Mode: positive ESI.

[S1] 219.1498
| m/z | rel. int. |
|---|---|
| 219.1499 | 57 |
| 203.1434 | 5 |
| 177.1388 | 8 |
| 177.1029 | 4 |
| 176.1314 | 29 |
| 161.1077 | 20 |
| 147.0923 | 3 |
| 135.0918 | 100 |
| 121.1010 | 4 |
Best ion formula, uncertain: C13H19N2O+. Confidence 0.76. tR 340 s.
Annotated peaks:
  219.1499 precursor
  177.1388 C11H17N2+ (C2H2O lost)
  177.1029 C10H13N2O+ (C3H6 lost)
  176.1314 C11H16N2+•
  161.1077 C10H13N2+ (C3H6O lost)
  135.0918 C8H11N2+ (C5H8O lost)

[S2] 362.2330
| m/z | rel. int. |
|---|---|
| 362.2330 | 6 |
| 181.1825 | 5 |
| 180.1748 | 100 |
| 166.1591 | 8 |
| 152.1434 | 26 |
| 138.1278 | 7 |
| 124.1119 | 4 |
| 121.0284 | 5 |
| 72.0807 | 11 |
The ion is C21H32NO4+. Confidence 0.99. tR 342 s.
Annotated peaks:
  362.2330 precursor
  180.1748 C12H22N+
  166.1591 C11H20N+
  152.1434 C10H18N+
  138.1278 C9H16N+
  121.0284 C7H5O2+
  72.0807 C4H10N+

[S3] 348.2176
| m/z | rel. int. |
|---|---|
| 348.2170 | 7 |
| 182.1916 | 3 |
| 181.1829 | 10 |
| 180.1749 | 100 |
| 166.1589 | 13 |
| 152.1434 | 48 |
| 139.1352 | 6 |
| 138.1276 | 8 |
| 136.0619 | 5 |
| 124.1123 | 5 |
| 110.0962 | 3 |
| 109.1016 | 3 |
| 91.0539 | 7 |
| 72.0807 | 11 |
Best ion formula, uncertain: C20H30NO4+. Confidence 0.74. tR 343 s.
Annotated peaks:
  348.2170 precursor
  180.1749 C12H22N+
  166.1589 C11H20N+
  152.1434 C10H18N+
  138.1276 C9H16N+
  124.1123 C8H14N+
  91.0539 C7H7+
  72.0807 C4H10N+

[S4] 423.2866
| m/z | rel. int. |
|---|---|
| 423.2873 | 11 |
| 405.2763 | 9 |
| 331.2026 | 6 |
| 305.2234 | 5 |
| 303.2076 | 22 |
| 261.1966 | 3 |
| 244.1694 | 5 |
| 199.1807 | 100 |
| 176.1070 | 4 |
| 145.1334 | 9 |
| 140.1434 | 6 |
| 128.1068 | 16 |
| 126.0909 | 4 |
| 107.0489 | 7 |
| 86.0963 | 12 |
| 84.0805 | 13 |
The ion is C23H39N2O5+. Confidence 0.97. tR 347 s.
Annotated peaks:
  423.2873 precursor
  305.2234 C18H29N2O2+
  303.2076 C18H27N2O2+
  244.1694 C16H22NO+
  199.1807 C11H23N2O+
  176.1070 C11H14NO+
  145.1334 C7H17N2O+
  140.1434 C9H18N+
  128.1068 C7H14NO+
  126.0909 C7H12NO+
  107.0489 C7H7O+
  86.0963 C5H12N+
  84.0805 C5H10N+

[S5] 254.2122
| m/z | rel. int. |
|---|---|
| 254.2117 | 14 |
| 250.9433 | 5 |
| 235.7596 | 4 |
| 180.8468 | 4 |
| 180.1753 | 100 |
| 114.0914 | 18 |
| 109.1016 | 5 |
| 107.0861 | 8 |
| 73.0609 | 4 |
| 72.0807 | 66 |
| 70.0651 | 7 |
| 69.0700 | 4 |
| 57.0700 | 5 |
The ion is C15H28NO2+. Confidence 0.90. tR 351 s.
Annotated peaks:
  254.2117 precursor
  180.1753 C12H22N+ (C3H6O2 lost)
  114.0914 C6H12NO+
  109.1016 C8H13+
  107.0861 C8H11+
  72.0807 C4H10N+
  70.0651 C4H8N+
  57.0700 C4H9+

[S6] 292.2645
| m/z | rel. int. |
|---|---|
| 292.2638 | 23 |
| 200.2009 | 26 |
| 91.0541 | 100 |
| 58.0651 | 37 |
Ion C19H34NO+, likely [M]+ of C19H34NO; structure open. Likely class: Benzene and substituted derivatives. Confidence 0.97. tR 352 s.
Chance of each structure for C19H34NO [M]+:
  22% C[N+](C)(CCCCCCCCCCO)Cc1ccccc1 (in silico)
  78% none of these
Annotated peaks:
  292.2638 precursor
  200.2009 C12H26NO+ (C7H8 lost)
  91.0541 C7H7+
  58.0651 C3H8N+

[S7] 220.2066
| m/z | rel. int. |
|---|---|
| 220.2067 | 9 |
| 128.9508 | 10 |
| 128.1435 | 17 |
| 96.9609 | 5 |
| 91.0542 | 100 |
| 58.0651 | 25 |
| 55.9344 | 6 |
The ion is C15H26N+. Likely class: Benzene and substituted derivatives. Confidence 1.00. tR 354 s.
Annotated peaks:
  220.2067 precursor
  128.1435 C8H18N+ (C7H8 lost)
  91.0542 C7H7+
  58.0651 C3H8N+

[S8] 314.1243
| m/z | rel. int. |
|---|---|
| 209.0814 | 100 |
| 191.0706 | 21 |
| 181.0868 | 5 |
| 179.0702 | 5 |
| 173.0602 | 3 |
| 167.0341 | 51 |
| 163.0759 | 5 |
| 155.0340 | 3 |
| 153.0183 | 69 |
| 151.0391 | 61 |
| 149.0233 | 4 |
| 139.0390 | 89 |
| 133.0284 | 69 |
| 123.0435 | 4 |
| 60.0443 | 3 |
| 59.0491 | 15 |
The ion is C14H20NO7+. Confidence 0.98. tR 355 s.
Annotated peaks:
  209.0814 C11H13O4+
  191.0706 C11H11O3+
  181.0868 C10H13O3+
  179.0702 C10H11O3+
  167.0341 C8H7O4+
  163.0759 C10H11O2+
  153.0183 C7H5O4+
  151.0391 C8H7O3+
  139.0390 C7H7O3+
  133.0284 C8H5O2+
  123.0435 C7H7O2+
  59.0491 C3H7O+

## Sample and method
Organism or sample type: Escherichia coli
Mass spectrometer: Orbitrap ID-X
Preparation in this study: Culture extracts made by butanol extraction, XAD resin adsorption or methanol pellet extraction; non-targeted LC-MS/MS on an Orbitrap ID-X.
Genotype: empty vector control
Method: Orbitrap ID-X LC-MS/MS
Extract: butanol
Data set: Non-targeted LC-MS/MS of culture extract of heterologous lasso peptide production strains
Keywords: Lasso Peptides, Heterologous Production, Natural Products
